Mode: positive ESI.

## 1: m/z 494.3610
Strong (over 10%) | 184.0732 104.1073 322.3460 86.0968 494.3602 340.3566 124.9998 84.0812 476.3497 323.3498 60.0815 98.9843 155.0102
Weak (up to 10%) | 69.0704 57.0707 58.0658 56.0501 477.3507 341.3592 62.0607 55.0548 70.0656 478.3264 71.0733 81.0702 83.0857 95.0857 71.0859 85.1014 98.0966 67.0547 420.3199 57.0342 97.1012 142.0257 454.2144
Fragments: 322.3460 C22H44N+, 184.0732 C5H15NO4P+, 104.1073 C5H14NO+, 86.0968 C5H12N+. Level 4: C25H52NO6P | [M+H]+. Retention time: 196 s.

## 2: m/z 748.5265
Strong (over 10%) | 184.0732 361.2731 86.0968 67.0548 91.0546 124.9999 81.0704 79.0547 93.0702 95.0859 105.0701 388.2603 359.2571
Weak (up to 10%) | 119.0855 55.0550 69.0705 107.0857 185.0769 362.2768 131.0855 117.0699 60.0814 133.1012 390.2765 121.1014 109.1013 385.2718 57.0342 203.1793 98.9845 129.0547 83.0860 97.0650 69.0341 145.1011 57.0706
The ion is C43H75NO7P+. Class: Glycerophospholipids. Retention time: 226 s.

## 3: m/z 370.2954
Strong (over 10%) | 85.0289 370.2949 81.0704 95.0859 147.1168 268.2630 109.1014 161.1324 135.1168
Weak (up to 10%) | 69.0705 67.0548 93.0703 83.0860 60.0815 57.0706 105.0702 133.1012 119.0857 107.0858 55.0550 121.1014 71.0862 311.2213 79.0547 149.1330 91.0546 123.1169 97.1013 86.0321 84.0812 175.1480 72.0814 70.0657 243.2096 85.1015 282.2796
CAR 14:1, C21H39NO4, [M+H]+; acylcarnitine by its class-specific fragments. Retention time: 170 s.

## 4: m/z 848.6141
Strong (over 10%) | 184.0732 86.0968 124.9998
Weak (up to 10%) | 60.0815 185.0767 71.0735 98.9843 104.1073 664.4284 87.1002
The ion is C49H87NO8P+. Retention time: 232 s.

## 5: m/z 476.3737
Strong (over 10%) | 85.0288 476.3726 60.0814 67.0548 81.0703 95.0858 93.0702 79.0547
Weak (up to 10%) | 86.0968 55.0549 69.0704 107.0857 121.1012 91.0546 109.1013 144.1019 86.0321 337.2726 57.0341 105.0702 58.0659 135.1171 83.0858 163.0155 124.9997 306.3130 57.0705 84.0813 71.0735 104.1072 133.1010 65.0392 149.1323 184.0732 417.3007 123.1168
Level 3: CAR 22:4 | C29H49NO4 | [M+H]+. Retention time: 182 s.

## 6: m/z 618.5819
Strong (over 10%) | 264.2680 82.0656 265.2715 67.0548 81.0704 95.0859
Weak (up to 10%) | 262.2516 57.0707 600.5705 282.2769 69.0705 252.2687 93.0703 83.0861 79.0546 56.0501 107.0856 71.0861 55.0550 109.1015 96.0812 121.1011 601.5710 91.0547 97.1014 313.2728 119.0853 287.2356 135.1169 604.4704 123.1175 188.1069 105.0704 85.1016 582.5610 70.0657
Peaks explained: 264.2680 C18H34N+, 82.0656 C5H8N+, 67.0548 C5H7+. C40H76NO3+; most likely C40H75NO3 as [M+H]+. No structure assigned. Retention time: 266 s.

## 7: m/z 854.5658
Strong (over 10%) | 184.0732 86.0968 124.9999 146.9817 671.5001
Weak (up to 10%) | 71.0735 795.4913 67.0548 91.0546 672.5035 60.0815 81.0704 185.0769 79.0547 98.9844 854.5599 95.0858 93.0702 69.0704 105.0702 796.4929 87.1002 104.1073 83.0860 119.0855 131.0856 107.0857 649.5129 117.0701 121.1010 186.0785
The ion is C48H82NNaO8P+. Class: Glycerophospholipids. Another ion of the same compound would help confirm this. Retention time: 229 s.

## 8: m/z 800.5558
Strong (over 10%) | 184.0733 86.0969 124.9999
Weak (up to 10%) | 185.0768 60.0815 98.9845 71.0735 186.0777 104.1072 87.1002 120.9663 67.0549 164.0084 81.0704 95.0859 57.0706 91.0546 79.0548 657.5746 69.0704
The ion is C45H80NNaO7P+. Another ion of the same compound would help confirm this. Retention time: 262 s.

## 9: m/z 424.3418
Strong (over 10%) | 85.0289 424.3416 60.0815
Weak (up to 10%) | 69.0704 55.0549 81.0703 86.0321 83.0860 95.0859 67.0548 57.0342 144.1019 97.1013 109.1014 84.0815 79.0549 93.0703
Main product ions: 85.0289 C4H5O2+, 69.0704 C5H9+, 60.0815 C3H10N+, 55.0549 C4H7+. The ion is C25H46NO4+. Retention time: 177 s.

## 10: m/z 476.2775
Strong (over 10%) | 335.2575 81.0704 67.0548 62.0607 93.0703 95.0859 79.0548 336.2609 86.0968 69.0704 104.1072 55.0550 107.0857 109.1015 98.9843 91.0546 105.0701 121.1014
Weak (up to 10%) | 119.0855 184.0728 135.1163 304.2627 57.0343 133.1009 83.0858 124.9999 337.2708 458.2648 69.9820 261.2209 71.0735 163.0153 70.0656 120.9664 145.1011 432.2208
The ion is C23H43NO7P+. Retention time: 170 s.

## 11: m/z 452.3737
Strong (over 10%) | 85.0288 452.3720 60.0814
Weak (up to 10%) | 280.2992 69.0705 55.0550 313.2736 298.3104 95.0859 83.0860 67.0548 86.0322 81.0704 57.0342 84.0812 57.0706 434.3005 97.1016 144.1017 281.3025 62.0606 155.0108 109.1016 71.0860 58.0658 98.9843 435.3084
The ion is C27H50NO4+. Retention time: 183 s.

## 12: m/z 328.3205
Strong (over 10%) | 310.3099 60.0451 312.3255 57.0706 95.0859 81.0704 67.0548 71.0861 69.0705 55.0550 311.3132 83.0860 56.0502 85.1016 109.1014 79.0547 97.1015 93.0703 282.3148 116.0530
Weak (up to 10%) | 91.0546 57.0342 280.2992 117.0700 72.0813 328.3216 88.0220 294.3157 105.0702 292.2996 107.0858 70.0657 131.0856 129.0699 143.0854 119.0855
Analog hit: SPB 17:1;O2 | [M+H]+ | delta +42.0470 | +C3H6. (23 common, 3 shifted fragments) So [M+H]+ of C20H41NO2. The scaffold is a hypothesis. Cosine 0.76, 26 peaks. Retention time: 179 s.

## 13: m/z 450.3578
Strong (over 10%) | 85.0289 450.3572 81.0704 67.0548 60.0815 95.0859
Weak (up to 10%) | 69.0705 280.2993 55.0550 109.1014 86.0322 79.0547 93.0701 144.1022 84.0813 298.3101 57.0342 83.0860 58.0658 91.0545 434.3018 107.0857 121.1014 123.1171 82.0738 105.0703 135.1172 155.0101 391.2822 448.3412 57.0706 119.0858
[M+H]+ of CAR 20:3, C27H47NO4 (rule-based lipid annotation). Double-bond position and branching are not determined. Retention time: 180 s.

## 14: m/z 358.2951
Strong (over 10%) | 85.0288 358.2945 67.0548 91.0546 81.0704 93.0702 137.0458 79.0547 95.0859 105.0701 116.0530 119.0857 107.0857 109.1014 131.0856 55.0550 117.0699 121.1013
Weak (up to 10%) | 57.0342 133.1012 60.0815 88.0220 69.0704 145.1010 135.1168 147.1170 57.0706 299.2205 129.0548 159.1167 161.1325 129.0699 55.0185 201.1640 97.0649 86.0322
Peaks explained: 85.0288 C4H5O2+, 67.0548 C5H7+. CAR 13:0, C20H39NO4, [M+H]+; acylcarnitine by its class-specific fragments. Retention time: 169 s.

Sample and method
Species: Mus musculus
Mass spectrometer: Q Exactive Plus
This injection: intestine segment position: B; material: large intestine tissue; health: acute Chagas disease (T. cruzi infected); treatment: carnitine; time: 10 days of treatment
Title: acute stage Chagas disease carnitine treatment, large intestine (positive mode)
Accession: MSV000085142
